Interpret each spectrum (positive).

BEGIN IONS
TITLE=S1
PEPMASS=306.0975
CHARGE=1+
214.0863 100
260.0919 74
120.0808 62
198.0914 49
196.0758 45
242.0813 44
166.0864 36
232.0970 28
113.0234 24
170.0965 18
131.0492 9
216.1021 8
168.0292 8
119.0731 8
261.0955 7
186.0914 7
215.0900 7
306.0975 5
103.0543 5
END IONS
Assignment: Composition C15H16NO6+; not identified further. Likely class: Carboxylic acids and derivatives. Confidence 1.00. It comes off at 3.4 min.
Annotated peaks: 306.0975 C15H16NO6+ (precursor); 260.0919 C14H14NO4+; 242.0813 C14H12NO3+; 232.0970 C13H14NO3+; 216.1021 C13H14NO2+; 214.0863 C13H12NO2+; 198.0914 C13H12NO+; 196.0758 C13H10NO+; 186.0914 C12H12NO+; 170.0965 C12H12N+; 168.0292 C7H6NO4+; 166.0864 C9H12NO2+; 131.0492 C9H7O+; 113.0234 C5H5O3+; 103.0543 C8H7+

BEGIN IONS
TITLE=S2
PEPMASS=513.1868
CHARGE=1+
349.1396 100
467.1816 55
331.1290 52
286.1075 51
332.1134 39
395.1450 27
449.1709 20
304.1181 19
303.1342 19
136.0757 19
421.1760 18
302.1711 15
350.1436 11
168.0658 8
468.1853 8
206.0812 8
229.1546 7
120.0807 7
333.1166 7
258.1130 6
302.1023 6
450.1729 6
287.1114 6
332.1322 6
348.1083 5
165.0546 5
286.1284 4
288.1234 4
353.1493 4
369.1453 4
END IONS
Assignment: Ion C26H29N2O9+, likely [M+H]+ of C26H28N2O9; structure open. Likely class: Carboxylic acids and derivatives. Confidence 0.91. It comes off at 3.4 min.
Annotated peaks: 467.1816 C25H27N2O7+; 449.1709 C25H25N2O6+; 421.1760 C24H25N2O5+; 395.1450 C18H23N2O8+; 369.1453 C20H21N2O5+; 353.1493 C20H21N2O4+; 349.1396 C17H21N2O6+; 348.1083 C17H18NO7+; 332.1134 C17H18NO6+; 331.1290 C17H19N2O5+; 304.1181 C16H18NO5+; 303.1342 C16H19N2O4+; 302.1023 C16H16NO5+; 288.1234 C16H18NO4+; 286.1284 C13H20NO6+; 286.1075 C16H16NO4+; 258.1130 C15H16NO3+; 229.1546 C11H21N2O3+; 206.0812 C11H12NO3+; 168.0658 C8H10NO3+; 165.0546 C9H9O3+; 136.0757 C8H10NO+

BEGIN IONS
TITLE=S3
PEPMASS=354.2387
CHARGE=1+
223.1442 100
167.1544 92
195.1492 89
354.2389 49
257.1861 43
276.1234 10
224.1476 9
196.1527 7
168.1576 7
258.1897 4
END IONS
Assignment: Ion C18H32N3O4+, likely [M+H]+ of C18H31N3O4; structure open. Confidence 0.92. It comes off at 3.7 min.
Annotated peaks: 354.2389 C18H32N3O4+ (precursor); 257.1861 C13H25N2O3+; 223.1442 C12H19N2O2+; 195.1492 C11H19N2O+; 167.1544 C10H19N2+

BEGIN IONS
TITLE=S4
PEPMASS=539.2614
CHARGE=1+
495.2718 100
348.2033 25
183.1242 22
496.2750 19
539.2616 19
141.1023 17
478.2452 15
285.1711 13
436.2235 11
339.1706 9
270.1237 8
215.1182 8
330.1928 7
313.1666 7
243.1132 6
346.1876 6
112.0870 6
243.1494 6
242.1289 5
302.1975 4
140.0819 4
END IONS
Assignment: Ion C27H35N6O6+, likely [M+H]+ of C27H34N6O6; structure open. Confidence 0.95. It comes off at 3.5 min.
Annotated peaks: 539.2616 C27H35N6O6+ (precursor); 495.2718 C26H35N6O4+; 478.2452 C26H32N5O4+; 436.2235 C25H30N3O4+; 348.2033 C17H26N5O3+; 346.1876 C17H24N5O3+; 339.1706 C20H23N2O3+; 330.1928 C17H24N5O2+; 313.1666 C17H21N4O2+; 285.1711 C16H21N4O+; 270.1237 C15H16N3O2+; 243.1494 C15H19N2O+; 243.1132 C14H15N2O2+; 242.1289 C14H16N3O+; 215.1182 C13H15N2O+; 183.1242 C8H15N4O+; 141.1023 C7H13N2O+; 140.0819 C6H10N3O+; 112.0870 C5H10N3+

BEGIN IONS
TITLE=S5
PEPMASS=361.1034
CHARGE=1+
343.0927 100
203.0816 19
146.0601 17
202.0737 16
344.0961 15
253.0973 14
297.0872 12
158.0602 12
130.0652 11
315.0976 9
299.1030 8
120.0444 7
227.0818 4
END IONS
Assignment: Ion C17H17N2O7+, likely [M+H]+ of C17H16N2O7; structure open. Confidence 0.71. It comes off at 3.5 min.
Annotated peaks: 343.0927 C17H15N2O6+; 315.0976 C16H15N2O5+; 299.1030 C16H15N2O4+; 297.0872 C16H13N2O4+; 253.0973 C15H13N2O2+; 227.0818 C13H11N2O2+; 203.0816 C11H11N2O2+; 202.0737 C11H10N2O2+•; 158.0602 C10H8NO+; 146.0601 C9H8NO+; 130.0652 C9H8N+; 120.0444 C7H6NO+

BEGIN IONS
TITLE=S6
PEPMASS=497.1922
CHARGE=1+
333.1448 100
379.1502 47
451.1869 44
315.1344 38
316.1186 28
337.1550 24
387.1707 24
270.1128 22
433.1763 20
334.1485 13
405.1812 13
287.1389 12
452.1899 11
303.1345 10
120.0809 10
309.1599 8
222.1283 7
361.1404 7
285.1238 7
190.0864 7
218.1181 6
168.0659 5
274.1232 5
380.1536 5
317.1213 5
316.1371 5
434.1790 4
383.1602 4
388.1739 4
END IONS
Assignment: Composition C26H29N2O8+; not identified further. Confidence 0.97. It comes off at 4.0 min.
Annotated peaks: 451.1869 C25H27N2O6+; 433.1763 C25H25N2O5+; 405.1812 C24H25N2O4+; 387.1707 C24H23N2O3+; 383.1602 C21H23N2O5+; 379.1502 C18H23N2O7+; 361.1404 C18H21N2O6+; 337.1550 C20H21N2O3+; 333.1448 C17H21N2O5+; 316.1186 C17H18NO5+; 315.1344 C17H19N2O4+; 309.1599 C19H21N2O2+; 303.1345 C16H19N2O4+; 287.1389 C16H19N2O3+; 285.1238 C16H17N2O3+; 274.1232 C19H16NO+; 270.1128 C16H16NO3+; 222.1283 C16H16N+; 218.1181 C13H16NO2+; 190.0864 C11H12NO2+; 168.0659 C8H10NO3+

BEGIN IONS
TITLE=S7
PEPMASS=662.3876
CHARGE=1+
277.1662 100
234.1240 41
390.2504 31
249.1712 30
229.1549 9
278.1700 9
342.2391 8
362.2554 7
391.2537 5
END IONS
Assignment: Unknown. It comes off at 3.9 min.

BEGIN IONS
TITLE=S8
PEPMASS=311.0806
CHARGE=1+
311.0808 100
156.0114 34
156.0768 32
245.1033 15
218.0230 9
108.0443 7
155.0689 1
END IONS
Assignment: [M+H]+, C12H14N4O4S, COc1cc(NS(=O)(=O)c2ccc(N)cc2)nc(OC)n1, Sulfadimethoxine [level 2]. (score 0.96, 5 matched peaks). It comes off at 3.8 min.
Annotated peaks: 311.0808 C12H15N4O4S+ (precursor); 245.1033 C12H13N4O2+; 218.0230 C6H8N3O4S+ (*S(=O)(=O)Nc1cc(OC)nc(OC)n1); 156.0768 C6H10N3O2+ (*Nc1cc(OC)nc(OC)n1); 156.0114 C6H6NO2S+ (*S(=O)(=O)c1ccc(N)cc1); 108.0443 C6H6NO+

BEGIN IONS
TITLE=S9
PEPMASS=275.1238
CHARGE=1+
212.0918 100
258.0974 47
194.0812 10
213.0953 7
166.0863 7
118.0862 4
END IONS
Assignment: Ion C11H19N2O6+, likely [M+NH4]+ of C11H15NO6; structure open. Likely class: Carboxylic acids and derivatives. Confidence 0.95. It comes off at 3.5 min.
Annotated peaks: 258.0974 C11H16NO6+; 212.0918 C10H14NO4+; 194.0812 C10H12NO3+; 166.0863 C9H12NO2+; 118.0862 C5H12NO2+
Possible structures for C11H15NO6 [M+NH4]+ (probability): CC(C)C(NC(=O)C(O)=CC=CC(=O)O)C(=O)O (in silico) (0.12); none of these (0.88)

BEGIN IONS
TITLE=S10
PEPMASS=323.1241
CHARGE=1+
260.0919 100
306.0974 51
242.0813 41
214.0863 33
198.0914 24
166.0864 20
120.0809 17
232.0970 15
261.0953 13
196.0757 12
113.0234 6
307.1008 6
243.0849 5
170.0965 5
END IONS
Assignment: Composition C15H19N2O6+; not identified further. Confidence 1.00. It comes off at 3.4 min.
Annotated peaks: 306.0974 C15H16NO6+; 260.0919 C14H14NO4+; 242.0813 C14H12NO3+; 232.0970 C13H14NO3+; 214.0863 C13H12NO2+; 198.0914 C13H12NO+; 196.0757 C13H10NO+; 170.0965 C12H12N+; 166.0864 C9H12NO2+; 113.0234 C5H5O3+

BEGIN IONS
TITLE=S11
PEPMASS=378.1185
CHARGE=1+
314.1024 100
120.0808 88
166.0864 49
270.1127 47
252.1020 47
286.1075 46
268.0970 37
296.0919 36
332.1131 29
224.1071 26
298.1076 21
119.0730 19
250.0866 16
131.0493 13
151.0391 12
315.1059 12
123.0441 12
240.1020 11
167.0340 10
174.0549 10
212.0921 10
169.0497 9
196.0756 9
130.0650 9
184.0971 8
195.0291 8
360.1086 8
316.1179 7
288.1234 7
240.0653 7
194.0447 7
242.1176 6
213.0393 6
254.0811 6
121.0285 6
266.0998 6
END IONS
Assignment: Composition C18H20NO8+; not identified further. Confidence 1.00. It comes off at 3.8 min.
Annotated peaks: 360.1086 C18H18NO7+; 332.1131 C17H18NO6+; 316.1179 C17H18NO5+; 314.1024 C17H16NO5+; 298.1076 C17H16NO4+; 296.0919 C17H14NO4+; 288.1234 C16H18NO4+; 286.1075 C16H16NO4+; 270.1127 C16H16NO3+; 268.0970 C16H14NO3+; 254.0811 C15H12NO3+; 252.1020 C16H14NO2+; 250.0866 C16H12NO2+; 242.1176 C15H16NO2+; 240.1020 C15H14NO2+; 240.0653 C14H10NO3+; 224.1071 C15H14NO+; 213.0393 C9H9O6+; 212.0921 C10H14NO4+; 196.0756 C13H10NO+; 195.0291 C9H7O5+; 194.0447 C9H8NO4+; 184.0971 C9H14NO3+; 174.0549 C10H8NO2+; 169.0497 C8H9O4+; 167.0340 C8H7O4+; 166.0864 C9H12NO2+; 151.0391 C8H7O3+; 131.0493 C9H7O+; 130.0650 C9H8N+; 123.0441 C7H7O2+; 121.0285 C7H5O2+; 119.0730 C8H9N+•

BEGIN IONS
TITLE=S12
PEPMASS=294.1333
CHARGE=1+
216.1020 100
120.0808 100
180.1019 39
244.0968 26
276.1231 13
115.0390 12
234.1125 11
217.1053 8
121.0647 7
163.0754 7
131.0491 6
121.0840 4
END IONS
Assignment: Composition C15H20NO5+; not identified further. Confidence 1.00. It comes off at 4.0 min.
Annotated peaks: 276.1231 C15H18NO4+; 244.0968 C14H14NO3+; 234.1125 C13H16NO3+; 216.1020 C13H14NO2+; 180.1019 C10H14NO2+; 163.0754 C10H11O2+; 131.0491 C9H7O+; 121.0647 C8H9O+; 115.0390 C5H7O3+

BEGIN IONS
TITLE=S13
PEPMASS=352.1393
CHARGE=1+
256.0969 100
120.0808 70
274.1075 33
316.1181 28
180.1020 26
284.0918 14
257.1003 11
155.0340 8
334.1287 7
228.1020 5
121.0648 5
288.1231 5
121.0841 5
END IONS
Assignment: Ion C17H22NO7+, likely [M+H]+ of C17H21NO7; structure open. Likely class: Carboxylic acids and derivatives. Confidence 0.99. It comes off at 3.5 min.
Annotated peaks: 334.1287 C17H20NO6+; 316.1181 C17H18NO5+; 288.1231 C16H18NO4+; 284.0918 C16H14NO4+; 274.1075 C15H16NO4+; 256.0969 C15H14NO3+; 228.1020 C14H14NO2+; 180.1020 C10H14NO2+; 155.0340 C7H7O4+; 121.0648 C8H9O+

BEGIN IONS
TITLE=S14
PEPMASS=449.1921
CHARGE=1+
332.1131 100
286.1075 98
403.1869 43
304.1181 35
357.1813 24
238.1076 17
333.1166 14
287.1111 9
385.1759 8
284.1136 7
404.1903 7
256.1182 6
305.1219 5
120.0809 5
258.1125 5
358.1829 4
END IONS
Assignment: Ion C22H29N2O8+, likely [M+H]+ of C22H28N2O8; structure open. Likely class: Carboxylic acids and derivatives. Confidence 0.97. It comes off at 3.8 min.
Annotated peaks: 403.1869 C21H27N2O6+; 385.1759 C21H25N2O5+; 357.1813 C20H25N2O4+; 332.1131 C17H18NO6+; 304.1181 C16H18NO5+; 286.1075 C16H16NO4+; 284.1136 C13H18NO6+; 258.1125 C15H16NO3+; 256.1182 C12H18NO5+; 238.1076 C12H16NO4+

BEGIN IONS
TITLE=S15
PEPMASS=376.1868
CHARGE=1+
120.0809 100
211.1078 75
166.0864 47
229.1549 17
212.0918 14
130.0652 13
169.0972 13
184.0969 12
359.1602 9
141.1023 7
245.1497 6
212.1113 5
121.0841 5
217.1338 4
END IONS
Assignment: Composition C19H26N3O5+; not identified further. Confidence 1.00. It comes off at 3.6 min.
Annotated peaks: 359.1602 C19H23N2O5+; 245.1497 C11H21N2O4+; 229.1549 C11H21N2O3+; 217.1338 C13H17N2O+; 212.0918 C10H14NO4+; 211.1078 C10H15N2O3+; 184.0969 C9H14NO3+; 169.0972 C8H13N2O2+; 166.0864 C9H12NO2+; 141.1023 C7H13N2O+; 130.0652 C9H8N+

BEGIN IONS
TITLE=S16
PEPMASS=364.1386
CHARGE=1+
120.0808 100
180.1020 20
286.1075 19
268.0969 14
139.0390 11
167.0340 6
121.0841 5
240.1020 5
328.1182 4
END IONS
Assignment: Ion C18H22NO7+, likely [M+H]+ of C18H21NO7; structure open. Confidence 0.95. It comes off at 3.8 min.
Annotated peaks: 328.1182 C18H18NO5+; 286.1075 C16H16NO4+; 268.0969 C16H14NO3+; 240.1020 C15H14NO2+; 180.1020 C10H14NO2+; 167.0340 C8H7O4+; 139.0390 C7H7O3+

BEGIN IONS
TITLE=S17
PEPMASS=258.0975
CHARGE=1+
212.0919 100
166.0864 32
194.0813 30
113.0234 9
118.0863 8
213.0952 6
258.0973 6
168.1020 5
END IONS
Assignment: Composition C11H16NO6+; not identified further. Likely class: Carboxylic acids and derivatives. Confidence 1.00. It comes off at 3.5 min.
Annotated peaks: 258.0973 C11H16NO6+ (precursor); 212.0919 C10H14NO4+; 194.0813 C10H12NO3+; 168.1020 C9H14NO2+; 166.0864 C9H12NO2+; 118.0863 C5H12NO2+; 113.0234 C5H5O3+

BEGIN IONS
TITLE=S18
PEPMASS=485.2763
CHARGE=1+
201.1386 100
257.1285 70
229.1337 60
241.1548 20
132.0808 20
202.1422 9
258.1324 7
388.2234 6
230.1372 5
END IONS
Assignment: Ion C26H37N4O5+, likely [M+H]+ of C26H36N4O5; structure open. Likely class: Carboxylic acids and derivatives. Confidence 0.95. It comes off at 3.6 min.
Annotated peaks: 388.2234 C21H30N3O4+; 257.1285 C15H17N2O2+; 241.1548 C12H21N2O3+; 229.1337 C14H17N2O+; 201.1386 C13H17N2+; 132.0808 C9H10N+

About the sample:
Source: Pedobacter sp. CF074
Instrument: Q Exactive
Run details: medium: R2A; strain: Pedobacter sp. CF074; extract: methanol-water (1:1); material: culture supernatant; method: C18 reverse phase, positive mode, Q Exactive
Dataset: Populus trees 153 microbial isolates
Accession: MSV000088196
